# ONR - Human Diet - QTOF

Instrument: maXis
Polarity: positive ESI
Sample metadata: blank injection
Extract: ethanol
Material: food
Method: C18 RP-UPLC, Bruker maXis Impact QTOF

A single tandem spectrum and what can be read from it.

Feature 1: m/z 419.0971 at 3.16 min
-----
287.0555 999 = C15H11O6+ (loss of C5H8O4)
131.0015 339
288.0595 216
149.0123 192
98.9740 70
286.9450 67
112.9901 64
-----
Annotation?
Composition C20H19O10+; not identified further. Class: Flavonoids.
